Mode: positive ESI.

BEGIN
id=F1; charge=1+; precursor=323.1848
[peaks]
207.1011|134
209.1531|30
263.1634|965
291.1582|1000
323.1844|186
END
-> Likely formula C18H26O5 ([M+H]+, ion C18H27O5+). Confidence 0.98. It comes off at 10.1 min.
Annotated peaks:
207.1011 = C12H15O3+
263.1634 = C16H23O3+ (C2H4O2 lost)
291.1582 = C17H23O4+ (CH4O lost)
323.1844 = precursor

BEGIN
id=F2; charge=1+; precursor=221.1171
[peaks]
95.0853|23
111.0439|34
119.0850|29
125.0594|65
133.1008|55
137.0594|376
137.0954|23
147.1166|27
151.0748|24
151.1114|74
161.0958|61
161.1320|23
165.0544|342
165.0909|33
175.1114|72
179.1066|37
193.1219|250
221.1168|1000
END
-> Composition C13H17O3+; not identified further. Confidence 1.00. It comes off at 10.2 min.
Annotated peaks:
95.0853 = C7H11+
111.0439 = C6H7O2+
119.0850 = C9H11+
125.0594 = C7H9O2+ (C6H8O lost)
137.0594 = C8H9O2+ (C5H8O lost)
137.0954 = C9H13O+ (C4H4O2 lost)
147.1166 = C11H15+ (C2H2O3 lost)
151.0748 = C9H11O2+ (C4H6O lost)
151.1114 = C10H15O+ (C3H2O2 lost)
161.0958 = C11H13O+ (C2H4O2 lost)
165.0544 = C9H9O3+ (C4H8 lost)
165.0909 = C10H13O2+ (C3H4O lost)
175.1114 = C12H15O+ (CH2O2 lost)
179.1066 = C11H15O2+ (C2H2O lost)
193.1219 = C12H17O2+ (CO lost)
221.1168 = precursor

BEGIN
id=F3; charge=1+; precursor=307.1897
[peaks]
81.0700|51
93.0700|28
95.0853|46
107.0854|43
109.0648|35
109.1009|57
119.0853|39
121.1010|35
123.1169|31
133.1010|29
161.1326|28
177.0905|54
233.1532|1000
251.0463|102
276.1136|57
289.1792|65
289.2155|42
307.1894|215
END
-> Composition C18H27O4+; not identified further. Confidence 1.00. It comes off at 10.2 min.
Annotated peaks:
81.0700 = C6H9+
95.0853 = C7H11+
107.0854 = C8H11+
109.1009 = C8H13+
177.0905 = C11H13O2+
233.1532 = C15H21O2+ (C3H6O2 lost)
289.1792 = C18H25O3+ (H2O lost)
307.1894 = precursor

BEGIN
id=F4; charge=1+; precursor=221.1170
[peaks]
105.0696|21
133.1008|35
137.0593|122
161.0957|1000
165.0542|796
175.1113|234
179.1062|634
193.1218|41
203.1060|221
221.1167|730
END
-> Composition C13H17O3+; not identified further. Confidence 1.00. It comes off at 10.3 min.
Annotated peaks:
137.0593 = C8H9O2+ (C5H8O lost)
161.0957 = C11H13O+ (C2H4O2 lost)
165.0542 = C9H9O3+ (C4H8 lost)
175.1113 = C12H15O+ (CH2O2 lost)
179.1062 = C11H15O2+ (C2H2O lost)
193.1218 = C12H17O2+ (CO lost)
203.1060 = C13H15O2+ (H2O lost)
221.1167 = precursor

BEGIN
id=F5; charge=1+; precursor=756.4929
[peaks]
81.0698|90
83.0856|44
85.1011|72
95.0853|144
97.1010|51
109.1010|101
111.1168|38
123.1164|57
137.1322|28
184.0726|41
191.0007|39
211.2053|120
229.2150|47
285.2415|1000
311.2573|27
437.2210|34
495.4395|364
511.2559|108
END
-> [M+NH4]+ of SQDG 14:0_14:0, C37H70O12S (rule-based lipid annotation). It comes off at 10.4 min.
Annotated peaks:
81.0698 = C6H9+
83.0856 = C6H11+
85.1011 = C6H13+
95.0853 = C7H11+
97.1010 = C7H13+
109.1010 = C8H13+
123.1164 = C9H15+
211.2053 = C14H27O+
229.2150 = C14H29O2+
285.2415 = C17H33O3+
495.4395 = C31H59O4+
511.2559 = C23H43O10S+

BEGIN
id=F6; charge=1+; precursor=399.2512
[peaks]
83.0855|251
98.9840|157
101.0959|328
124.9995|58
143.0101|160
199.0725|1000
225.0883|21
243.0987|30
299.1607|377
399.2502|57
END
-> Tri(butoxyethyl)phosphate, C18H39O7P, [M+H]+, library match (level 2). SMILES CCCCOCCOP(=O)(OCCOCCCC)OCCOCCCC. (Organic acids and derivatives / Organic phosphoric acids and derivatives). It comes off at 10.4 min.
Annotated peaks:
83.0855 = C6H11+
98.9840 = H4O4P+
101.0959 = C6H13O+
124.9995 = C2H6O4P+
143.0101 = C2H8O5P+
199.0725 = C6H16O5P+
225.0883 = C8H18O5P+
243.0987 = C8H20O6P+
299.1607 = C12H28O6P+
399.2502 = precursor

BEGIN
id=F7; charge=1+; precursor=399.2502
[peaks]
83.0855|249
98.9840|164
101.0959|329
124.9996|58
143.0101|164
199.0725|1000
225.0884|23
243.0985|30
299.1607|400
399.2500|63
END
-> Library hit: Tri(butoxyethyl)phosphate; C18H39O7P; [M+H]+; CCCCOCCOP(=O)(OCCOCCCC)OCCOCCCC. Class: Organic phosphoric acids and derivatives. It comes off at 10.4 min.
Annotated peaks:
83.0855 = C6H11+
98.9840 = H4O4P+
101.0959 = C6H13O+
124.9996 = C2H6O4P+
143.0101 = C2H8O5P+
199.0725 = C6H16O5P+
225.0884 = C8H18O5P+
243.0985 = C8H20O6P+
299.1607 = C12H28O6P+
399.2500 = precursor

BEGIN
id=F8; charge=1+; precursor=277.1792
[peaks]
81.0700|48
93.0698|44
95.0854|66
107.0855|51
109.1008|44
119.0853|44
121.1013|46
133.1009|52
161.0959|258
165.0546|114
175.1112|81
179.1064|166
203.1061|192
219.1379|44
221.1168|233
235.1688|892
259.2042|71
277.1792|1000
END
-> Composition C17H25O3+; not identified further. Confidence 1.00. It comes off at 10.4 min.
Annotated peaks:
81.0700 = C6H9+
93.0698 = C7H9+
95.0854 = C7H11+
107.0855 = C8H11+
109.1008 = C8H13+
119.0853 = C9H11+
161.0959 = C11H13O+
165.0546 = C9H9O3+
175.1112 = C12H15O+
179.1064 = C11H15O2+ (C6H10O lost)
203.1061 = C13H15O2+ (C4H10O lost)
219.1379 = C14H19O2+ (C3H6O lost)
221.1168 = C13H17O3+ (C4H8 lost)
235.1688 = C15H23O2+ (C2H2O lost)
277.1792 = precursor

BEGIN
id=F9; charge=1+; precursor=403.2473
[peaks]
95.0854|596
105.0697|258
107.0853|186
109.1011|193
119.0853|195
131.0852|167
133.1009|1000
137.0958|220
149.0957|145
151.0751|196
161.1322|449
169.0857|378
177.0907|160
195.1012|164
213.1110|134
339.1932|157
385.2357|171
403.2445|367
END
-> Composition C24H35O5+; not identified further. Confidence 1.00. It comes off at 10.5 min.
Annotated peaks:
95.0854 = C7H11+
105.0697 = C8H9+
107.0853 = C8H11+
109.1011 = C8H13+
119.0853 = C9H11+
131.0852 = C10H11+
137.0958 = C9H13O+
149.0957 = C10H13O+
151.0751 = C9H11O2+
161.1322 = C12H17+
169.0857 = C9H13O3+
177.0907 = C11H13O2+
195.1012 = C11H15O3+
213.1110 = C11H17O4+
385.2357 = C24H33O4+ (H2O lost)
403.2445 = precursor

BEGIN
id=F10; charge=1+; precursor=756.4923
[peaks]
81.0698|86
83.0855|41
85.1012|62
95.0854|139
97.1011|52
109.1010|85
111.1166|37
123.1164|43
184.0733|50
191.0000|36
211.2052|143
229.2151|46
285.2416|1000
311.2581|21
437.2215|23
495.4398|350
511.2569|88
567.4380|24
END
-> Level 3: SQDG 14:0_14:0 | C37H70O12S | [M+NH4]+. It comes off at 10.5 min.
Annotated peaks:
81.0698 = C6H9+
83.0855 = C6H11+
85.1012 = C6H13+
95.0854 = C7H11+
97.1011 = C7H13+
109.1010 = C8H13+
123.1164 = C9H15+
211.2052 = C14H27O+
229.2151 = C14H29O2+
285.2416 = C17H33O3+
495.4398 = C31H59O4+
511.2569 = C23H43O10S+

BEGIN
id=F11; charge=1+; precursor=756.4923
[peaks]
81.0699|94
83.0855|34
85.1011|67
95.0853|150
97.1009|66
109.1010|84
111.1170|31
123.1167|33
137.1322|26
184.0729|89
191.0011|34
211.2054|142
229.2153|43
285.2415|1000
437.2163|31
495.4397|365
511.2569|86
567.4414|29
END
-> [M+NH4]+ of SQDG 14:0_14:0, C37H70O12S (rule-based lipid annotation). It comes off at 10.6 min.
Annotated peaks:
81.0699 = C6H9+
85.1011 = C6H13+
95.0853 = C7H11+
97.1009 = C7H13+
109.1010 = C8H13+
211.2054 = C14H27O+
229.2153 = C14H29O2+
285.2415 = C17H33O3+
495.4397 = C31H59O4+
511.2569 = C23H43O10S+

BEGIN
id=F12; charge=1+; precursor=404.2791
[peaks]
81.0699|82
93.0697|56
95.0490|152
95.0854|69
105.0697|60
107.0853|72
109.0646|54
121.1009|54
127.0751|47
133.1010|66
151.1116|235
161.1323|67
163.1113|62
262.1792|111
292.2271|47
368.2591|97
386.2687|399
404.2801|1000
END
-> Composition C24H38NO4+; not identified further. Confidence 0.99. It comes off at 10.6 min.
Annotated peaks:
81.0699 = C6H9+
93.0697 = C7H9+
95.0490 = C6H7O+
95.0854 = C7H11+
105.0697 = C8H9+
107.0853 = C8H11+
109.0646 = C7H9O+
127.0751 = C7H11O2+
151.1116 = C10H15O+
161.1323 = C12H17+
163.1113 = C11H15O+
262.1792 = C16H24NO2+
292.2271 = C18H30NO2+
368.2591 = C24H34NO2+ (2 H2O lost)
386.2687 = C24H36NO3+ (H2O lost)
404.2801 = precursor

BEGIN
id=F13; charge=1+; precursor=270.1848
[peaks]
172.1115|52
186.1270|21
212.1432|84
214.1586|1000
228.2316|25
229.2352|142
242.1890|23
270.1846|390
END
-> Likely formula C18H23NO ([M+H]+, ion C18H24NO+). Class: Indoles and derivatives. Confidence 0.87. It comes off at 10.7 min.
Annotated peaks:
172.1115 = C12H14N+ (C6H10O lost)
212.1432 = C15H18N+ (C3H6O lost)
214.1586 = C15H20N+ (C3H4O lost)
270.1846 = precursor

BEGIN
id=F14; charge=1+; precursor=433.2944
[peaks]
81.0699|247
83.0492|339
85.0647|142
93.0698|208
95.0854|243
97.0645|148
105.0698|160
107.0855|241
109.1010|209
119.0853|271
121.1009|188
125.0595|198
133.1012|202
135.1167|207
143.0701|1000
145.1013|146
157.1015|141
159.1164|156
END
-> Composition C26H41O5+; not identified further. Confidence 1.00. It comes off at 10.8 min.
Annotated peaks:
81.0699 = C6H9+
83.0492 = C5H7O+
85.0647 = C5H9O+
93.0698 = C7H9+
95.0854 = C7H11+
97.0645 = C6H9O+
105.0698 = C8H9+
107.0855 = C8H11+
109.1010 = C8H13+
119.0853 = C9H11+
125.0595 = C7H9O2+
135.1167 = C10H15+
143.0701 = C7H11O3+
157.1015 = C12H13+
159.1164 = C12H15+

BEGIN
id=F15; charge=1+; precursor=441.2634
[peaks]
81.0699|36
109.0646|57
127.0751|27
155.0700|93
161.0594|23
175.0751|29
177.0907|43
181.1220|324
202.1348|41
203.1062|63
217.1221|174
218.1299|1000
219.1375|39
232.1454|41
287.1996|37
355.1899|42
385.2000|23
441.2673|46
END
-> Composition C27H37O5+; not identified further. Confidence 0.91. It comes off at 10.8 min.
Annotated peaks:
109.0646 = C7H9O+
155.0700 = C8H11O3+
177.0907 = C11H13O2+
181.1220 = C11H17O2+
203.1062 = C13H15O2+
217.1221 = C14H17O2+
218.1299 = C14H18O2+•
355.1899 = C22H27O4+ (C5H10O lost)
441.2673 = precursor

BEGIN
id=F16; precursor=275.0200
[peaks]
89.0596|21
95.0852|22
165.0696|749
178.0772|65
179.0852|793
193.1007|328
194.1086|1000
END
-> Unknown. It comes off at 10.9 min.

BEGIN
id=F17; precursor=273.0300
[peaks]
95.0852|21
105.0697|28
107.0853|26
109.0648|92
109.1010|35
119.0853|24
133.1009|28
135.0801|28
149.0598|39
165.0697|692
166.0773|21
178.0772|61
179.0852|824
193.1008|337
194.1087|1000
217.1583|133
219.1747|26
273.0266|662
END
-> Unassigned. It comes off at 10.9 min.

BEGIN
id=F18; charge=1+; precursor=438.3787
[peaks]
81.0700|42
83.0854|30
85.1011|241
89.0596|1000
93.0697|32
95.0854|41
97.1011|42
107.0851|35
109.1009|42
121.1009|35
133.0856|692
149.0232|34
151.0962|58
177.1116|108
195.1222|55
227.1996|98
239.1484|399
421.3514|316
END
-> Likely formula C23H48O6 ([M+NH4]+, ion C23H52NO6+). Class: Organooxygen compounds. Confidence 0.97. It comes off at 11.0 min.
Annotated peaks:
81.0700 = C6H9+
85.1011 = C6H13+
95.0854 = C7H11+
97.1011 = C7H13+
109.1009 = C8H13+
151.0962 = C6H15O4+
195.1222 = C8H19O5+
227.1996 = C14H27O2+
239.1484 = C10H23O6+
421.3514 = C23H49O6+ (NH3 lost)
Structure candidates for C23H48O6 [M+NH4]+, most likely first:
2-[2-[2-[2-(2-tridecoxyethoxy)ethoxy]ethoxy]ethoxy]ethanol, CCCCCCCCCCCCCOCCOCCOCCOCCOCCO: 30%
something else: 70%

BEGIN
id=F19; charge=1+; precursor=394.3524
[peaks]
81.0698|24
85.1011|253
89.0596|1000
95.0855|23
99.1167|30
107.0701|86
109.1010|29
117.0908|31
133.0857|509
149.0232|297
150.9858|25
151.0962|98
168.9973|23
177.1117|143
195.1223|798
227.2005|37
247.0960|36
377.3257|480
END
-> Likely formula C21H44O5 ([M+NH4]+, ion C21H48NO5+). Class: Organooxygen compounds. Confidence 0.93. It comes off at 11.0 min.
Annotated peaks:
85.1011 = C6H13+
107.0701 = C4H11O3+
151.0962 = C6H15O4+
195.1223 = C8H19O5+
377.3257 = C21H45O5+ (NH3 lost)
Structure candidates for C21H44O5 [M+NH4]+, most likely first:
2-[2-[2-(2-tridecoxyethoxy)ethoxy]ethoxy]ethanol, CCCCCCCCCCCCCOCCOCCOCCOCCO: 13%
2-[2-[2-(2-tridecan-7-yloxyethoxy)ethoxy]ethoxy]ethanol, CCCCCCC(CCCCCC)OCCOCCOCCOCCO: 6%
CCCCCCCCCCCC(C)OCCOCCOCCOCCO (in silico): 4%
something else: 77%

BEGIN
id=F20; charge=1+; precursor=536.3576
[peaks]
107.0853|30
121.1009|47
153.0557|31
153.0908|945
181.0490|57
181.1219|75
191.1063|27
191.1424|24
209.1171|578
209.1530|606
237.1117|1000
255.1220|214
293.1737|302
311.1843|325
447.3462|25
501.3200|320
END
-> Best ion formula, uncertain: C30H50NO7+. Confidence 0.87. It comes off at 11.0 min.
Annotated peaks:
153.0908 = C9H13O2+
181.0490 = C9H9O4+
181.1219 = C11H17O2+
209.1171 = C12H17O3+
209.1530 = C13H21O2+
237.1117 = C13H17O4+
255.1220 = C13H19O5+
293.1737 = C17H25O4+
311.1843 = C17H27O5+
501.3200 = C30H45O6+ (H2O + NH3 lost)

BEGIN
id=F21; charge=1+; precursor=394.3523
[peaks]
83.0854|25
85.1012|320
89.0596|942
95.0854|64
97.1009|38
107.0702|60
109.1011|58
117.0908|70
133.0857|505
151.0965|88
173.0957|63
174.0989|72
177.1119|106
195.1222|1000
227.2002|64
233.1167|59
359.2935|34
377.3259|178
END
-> Likely formula C21H44O5 ([M+NH4]+, ion C21H48NO5+). Class: Organooxygen compounds. Confidence 0.93. It comes off at 11.1 min.
Annotated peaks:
85.1012 = C6H13+
95.0854 = C7H11+
107.0702 = C4H11O3+
109.1011 = C8H13+
117.0908 = C6H13O2+
151.0965 = C6H15O4+
195.1222 = C8H19O5+
377.3259 = C21H45O5+ (NH3 lost)
Structure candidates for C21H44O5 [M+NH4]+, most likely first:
2-[2-[2-(2-tridecoxyethoxy)ethoxy]ethoxy]ethanol, CCCCCCCCCCCCCOCCOCCOCCOCCO: 13%
2-[2-[2-(2-tridecan-7-yloxyethoxy)ethoxy]ethoxy]ethanol, CCCCCCC(CCCCCC)OCCOCCOCCOCCO: 6%
CCCCCCCCCCCC(C)OCCOCCOCCOCCO (in silico): 4%
something else: 77%

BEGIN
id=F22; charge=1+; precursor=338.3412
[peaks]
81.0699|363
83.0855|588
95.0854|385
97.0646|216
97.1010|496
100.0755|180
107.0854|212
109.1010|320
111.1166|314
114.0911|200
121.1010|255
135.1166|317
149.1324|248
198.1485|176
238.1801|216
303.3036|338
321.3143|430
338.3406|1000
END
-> Composition C22H44NO+; not identified further. Class: Fatty Acyls. Confidence 1.00. It comes off at 11.1 min.
Annotated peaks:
81.0699 = C6H9+
83.0855 = C6H11+
95.0854 = C7H11+
97.0646 = C6H9O+
97.1010 = C7H13+
100.0755 = C5H10NO+
107.0854 = C8H11+
109.1010 = C8H13+
111.1166 = C8H15+
114.0911 = C6H12NO+
135.1166 = C10H15+
149.1324 = C11H17+
303.3036 = C22H39+ (H2O + NH3 lost)
321.3143 = C22H41O+ (NH3 lost)
338.3406 = precursor

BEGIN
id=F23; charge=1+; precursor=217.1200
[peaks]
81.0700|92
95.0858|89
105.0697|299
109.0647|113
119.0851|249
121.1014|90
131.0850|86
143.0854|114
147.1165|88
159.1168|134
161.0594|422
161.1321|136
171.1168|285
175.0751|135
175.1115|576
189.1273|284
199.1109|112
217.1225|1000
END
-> Composition C14H17O2+; not identified further. Confidence 0.92. It comes off at 11.2 min.
Annotated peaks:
81.0700 = C6H9+
95.0858 = C7H11+
105.0697 = C8H9+
109.0647 = C7H9O+
119.0851 = C9H11+ (C5H6O2 lost)
131.0850 = C10H11+ (C4H6O2 lost)
143.0854 = C11H11+ (C3H6O2 lost)
147.1165 = C11H15+ (C3H2O2 lost)
159.1168 = C12H15+ (C2H2O2 lost)
161.0594 = C10H9O2+ (C4H8 lost)
161.1321 = C12H17+ (C2O2 lost)
171.1168 = C13H15+ (CH2O2 lost)
175.0751 = C11H11O2+ (C3H6 lost)
175.1115 = C12H15O+ (C2H2O lost)
189.1273 = C13H17O+ (CO lost)
199.1109 = C14H15O+ (H2O lost)
217.1225 = precursor

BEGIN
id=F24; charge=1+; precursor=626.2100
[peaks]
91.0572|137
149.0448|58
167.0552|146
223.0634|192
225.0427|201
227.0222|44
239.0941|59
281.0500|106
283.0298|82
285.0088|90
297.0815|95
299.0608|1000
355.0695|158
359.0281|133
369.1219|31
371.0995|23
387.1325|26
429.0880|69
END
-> Unknown. It comes off at 11.2 min.

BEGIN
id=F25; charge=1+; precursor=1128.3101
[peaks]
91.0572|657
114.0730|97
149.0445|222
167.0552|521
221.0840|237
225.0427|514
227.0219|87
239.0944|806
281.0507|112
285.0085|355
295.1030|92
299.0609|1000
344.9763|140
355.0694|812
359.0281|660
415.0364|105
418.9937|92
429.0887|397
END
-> No annotation. It comes off at 11.2 min.

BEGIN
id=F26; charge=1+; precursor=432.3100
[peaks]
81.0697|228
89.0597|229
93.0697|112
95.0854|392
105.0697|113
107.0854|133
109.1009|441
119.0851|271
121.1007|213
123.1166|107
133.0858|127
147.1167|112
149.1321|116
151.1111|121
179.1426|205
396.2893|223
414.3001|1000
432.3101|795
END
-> Composition C26H42NO4+; not identified further. Confidence 1.00. It comes off at 11.3 min.
Annotated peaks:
81.0697 = C6H9+
93.0697 = C7H9+
95.0854 = C7H11+
105.0697 = C8H9+
107.0854 = C8H11+
109.1009 = C8H13+
119.0851 = C9H11+
123.1166 = C9H15+
147.1167 = C11H15+
149.1321 = C11H17+
151.1111 = C10H15O+
179.1426 = C12H19O+
396.2893 = C26H38NO2+ (2 H2O lost)
414.3001 = C26H40NO3+ (H2O lost)
432.3101 = precursor
Structure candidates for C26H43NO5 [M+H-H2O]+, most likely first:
glycodeoxycholic acid, CC(CCC(=O)NCC(=O)O)C1CCC2C3CCC4CC(O)CCC4(C)C3CC(O)C12C: 12%
something else: 88%

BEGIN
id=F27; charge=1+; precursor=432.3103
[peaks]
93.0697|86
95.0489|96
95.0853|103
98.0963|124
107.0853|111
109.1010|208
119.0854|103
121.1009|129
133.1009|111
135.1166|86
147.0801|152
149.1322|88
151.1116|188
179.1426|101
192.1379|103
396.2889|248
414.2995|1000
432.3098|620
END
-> Composition C26H42NO4+; not identified further. Confidence 1.00. It comes off at 11.4 min.
Annotated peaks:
93.0697 = C7H9+
95.0489 = C6H7O+
95.0853 = C7H11+
98.0963 = C6H12N+
107.0853 = C8H11+
109.1010 = C8H13+
119.0854 = C9H11+
135.1166 = C10H15+
147.0801 = C10H11O+
149.1322 = C11H17+
151.1116 = C10H15O+
179.1426 = C12H19O+
192.1379 = C12H18NO+
396.2889 = C26H38NO2+ (2 H2O lost)
414.2995 = C26H40NO3+ (H2O lost)
432.3098 = precursor

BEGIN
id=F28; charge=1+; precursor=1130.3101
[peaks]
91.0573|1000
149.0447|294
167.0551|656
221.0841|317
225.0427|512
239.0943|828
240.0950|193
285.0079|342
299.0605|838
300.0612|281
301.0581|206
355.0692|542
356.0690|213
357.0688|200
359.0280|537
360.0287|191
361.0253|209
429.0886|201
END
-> No confident match or formula. It comes off at 11.4 min.

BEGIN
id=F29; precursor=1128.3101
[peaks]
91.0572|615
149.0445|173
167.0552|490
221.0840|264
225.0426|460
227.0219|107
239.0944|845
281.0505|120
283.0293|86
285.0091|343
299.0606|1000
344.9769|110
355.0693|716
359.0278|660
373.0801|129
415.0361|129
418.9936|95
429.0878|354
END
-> Unassigned. It comes off at 11.5 min.
